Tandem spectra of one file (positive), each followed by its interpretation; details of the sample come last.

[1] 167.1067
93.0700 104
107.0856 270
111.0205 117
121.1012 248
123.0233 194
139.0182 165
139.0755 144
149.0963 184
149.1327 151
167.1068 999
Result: The ion is C10H15O2+. May be an in-source fragment. (p = 1.00). RT 2207 s.
Peaks: 167.1068 = C10H15O2+ precursor; 149.0963 = C10H13O+ (H2O lost); 139.0755 = C8H11O2+ (C2H4 lost); 121.1012 = C9H13+ (CH2O2 lost); 107.0856 = C8H11+ (C2H4O2 lost); 93.0700 = C7H9+ (C3H6O2 lost)

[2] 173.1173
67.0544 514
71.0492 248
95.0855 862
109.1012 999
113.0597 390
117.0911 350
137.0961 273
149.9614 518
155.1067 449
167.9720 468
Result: Likely formula C9H16O3 ([M+H]+, ion C9H17O3+). (p = 0.98). RT 2212 s.
Peaks: 155.1067 = C9H15O2+ (H2O lost); 137.0961 = C9H13O+ (2 H2O lost); 117.0911 = C6H13O2+ (C3H4O lost); 113.0597 = C6H9O2+ (C3H8O lost); 109.1012 = C8H13+ (CH2O2 + H2O lost); 95.0855 = C7H11+ (C2H6O3 lost); 71.0492 = C4H7O+ (C5H10O2 lost); 67.0544 = C5H7+ (C4H10O3 lost)

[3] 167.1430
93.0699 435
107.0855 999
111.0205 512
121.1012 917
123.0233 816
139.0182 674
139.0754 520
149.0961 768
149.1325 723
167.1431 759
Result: The ion is C11H19O+. (p = 1.00). RT 2210 s.
Peaks: 167.1431 = C11H19O+ precursor; 149.1325 = C11H17+ (H2O lost); 121.1012 = C9H13+ (C2H6O lost); 107.0855 = C8H11+ (C3H8O lost); 93.0699 = C7H9+ (C4H10O lost)

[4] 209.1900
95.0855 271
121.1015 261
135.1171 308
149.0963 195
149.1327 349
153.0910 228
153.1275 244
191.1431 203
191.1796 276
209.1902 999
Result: The ion is C14H25O+. (p = 1.00). RT 2212 s.
Peaks: 209.1902 = C14H25O+ precursor; 191.1796 = C14H23+ (H2O lost); 153.1275 = C10H17O+ (C4H8 lost); 149.1327 = C11H17+ (C3H8O lost); 135.1171 = C10H15+ (C4H10O lost); 121.1015 = C9H13+ (C5H12O lost); 95.0855 = C7H11+ (C7H14O lost)

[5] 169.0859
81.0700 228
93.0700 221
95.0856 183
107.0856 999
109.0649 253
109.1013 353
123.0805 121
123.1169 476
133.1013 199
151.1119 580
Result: Likely formula C9H12O3 ([M+H]+, ion C9H13O3+). (p = 0.92). RT 2213 s.
Peaks: 123.0805 = C8H11O+ (CH2O2 lost); 109.0649 = C7H9O+ (C2H4O2 lost); 107.0856 = C8H11+ (CH2O3 lost); 95.0856 = C7H11+ (C2H2O3 lost); 93.0700 = C7H9+ (C2H4O3 lost); 81.0700 = C6H9+ (C3H4O3 lost)

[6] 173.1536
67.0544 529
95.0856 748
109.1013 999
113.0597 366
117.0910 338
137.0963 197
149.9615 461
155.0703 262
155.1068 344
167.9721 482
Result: Likely formula C10H20O2 ([M+H]+, ion C10H21O2+). (p = 0.95). RT 2206 s.
Peaks: 117.0910 = C6H13O2+ (C4H8 lost); 109.1013 = C8H13+ (C2H8O2 lost); 95.0856 = C7H11+ (C3H10O2 lost); 67.0544 = C5H7+ (C5H14O2 lost)

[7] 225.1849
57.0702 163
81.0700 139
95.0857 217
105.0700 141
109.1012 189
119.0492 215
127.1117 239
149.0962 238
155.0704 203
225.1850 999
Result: The ion is C14H25O2+. (p = 0.96). RT 2210 s.
Peaks: 225.1850 = C14H25O2+ precursor; 127.1117 = C8H15O+ (C6H10O lost); 109.1012 = C8H13+ (C6H12O2 lost); 105.0700 = C8H9+ (C6H16O2 lost); 95.0857 = C7H11+ (C7H14O2 lost); 81.0700 = C6H9+ (C8H16O2 lost); 57.0702 = C4H9+ (C10H16O2 lost)

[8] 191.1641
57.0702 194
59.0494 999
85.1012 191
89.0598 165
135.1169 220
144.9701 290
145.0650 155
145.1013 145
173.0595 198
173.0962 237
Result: Likely formula C10H22O3 ([M+H]+, ion C10H23O3+). (p = 0.94). RT 2207 s.
Peaks: 89.0598 = C4H9O2+ (C6H14O lost); 85.1012 = C6H13+ (C4H10O3 lost); 59.0494 = C3H7O+ (C7H16O2 lost); 57.0702 = C4H9+ (C6H14O3 lost)

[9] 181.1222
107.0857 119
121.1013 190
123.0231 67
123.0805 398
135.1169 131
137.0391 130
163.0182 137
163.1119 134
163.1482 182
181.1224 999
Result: The ion is C11H17O2+. (p = 1.00). RT 2214 s.
Peaks: 181.1224 = C11H17O2+ precursor; 163.1119 = C11H15O+ (H2O lost); 135.1169 = C10H15+ (CH2O2 lost); 123.0805 = C8H11O+ (C3H6O lost); 121.1013 = C9H13+ (C2H4O2 lost); 107.0857 = C8H11+ (C3H6O2 lost)
Chance of each structure for C11H16O2 [M+H]+: Dihydroactinidiolide, CC1(C)CCCC2(C)OC(=O)C=C12: 0.10; CC1=C(C)C2(C)CC(=O)OC2(C)C1: 0.04; not listed: 0.86

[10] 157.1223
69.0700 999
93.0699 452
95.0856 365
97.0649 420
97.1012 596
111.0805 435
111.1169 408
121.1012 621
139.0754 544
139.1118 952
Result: The ion is C9H17O2+. (p = 1.00). RT 2215 s.
Peaks: 139.1118 = C9H15O+ (H2O lost); 121.1012 = C9H13+ (2 H2O lost); 111.1169 = C8H15+ (CH2O2 lost); 111.0805 = C7H11O+ (C2H6O lost); 97.1012 = C7H13+ (C2H4O2 lost); 97.0649 = C6H9O+ (C3H8O lost); 95.0856 = C7H11+ (C2H6O2 lost); 93.0699 = C7H9+ (C2H8O2 lost); 69.0700 = C5H9+ (C4H8O2 lost)

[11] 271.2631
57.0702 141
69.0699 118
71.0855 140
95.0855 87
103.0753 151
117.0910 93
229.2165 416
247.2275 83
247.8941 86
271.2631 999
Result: Likely formula C17H34O2 ([M+H]+, ion C17H35O2+). Likely class: Fatty Acyls. (p = 0.95). RT 2213 s.
Peaks: 271.2631 = C17H35O2+ precursor; 229.2165 = C14H29O2+ (C3H6 lost); 117.0910 = C6H13O2+ (C11H22 lost); 103.0753 = C5H11O2+ (C12H24 lost); 95.0855 = C7H11+ (C10H24O2 lost); 71.0855 = C5H11+; 69.0699 = C5H9+; 57.0702 = C4H9+
Chance of each structure for C17H34O2 [M+H]+: Isopropyl myristate, CCCCCCCCCCCCCC(=O)OC(C)C: 0.22; Propyl tetradecanoate, CCCCCCCCCCCCCC(=O)OCCC: 0.06; not listed: 0.72

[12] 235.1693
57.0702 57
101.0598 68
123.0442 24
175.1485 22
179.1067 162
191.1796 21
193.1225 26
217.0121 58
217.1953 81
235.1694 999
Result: Likely formula C15H22O2 ([M+H]+, ion C15H23O2+). (p = 0.99). RT 2208 s.
Peaks: 235.1694 = C15H23O2+ precursor; 193.1225 = C12H17O2+ (C3H6 lost); 191.1796 = C14H23+ (CO2 lost); 179.1067 = C11H15O2+ (C4H8 lost); 175.1485 = C13H19+ (C2H4O2 lost); 123.0442 = C7H7O2+ (C8H16 lost); 101.0598 = C5H9O2+ (C10H14 lost); 57.0702 = C4H9+ (C11H14O2 lost)

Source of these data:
Listed for the study as a whole: Synechococcus, environmental samples
Mass spectrometer: Q Exactive HF
Preparation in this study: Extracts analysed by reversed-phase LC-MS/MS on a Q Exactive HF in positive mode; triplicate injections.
Method: positive mode LC-MS/MS, Q Exactive HF
Dataset: DOM Interlab-LCMS 2021 - Lab24
MassIVE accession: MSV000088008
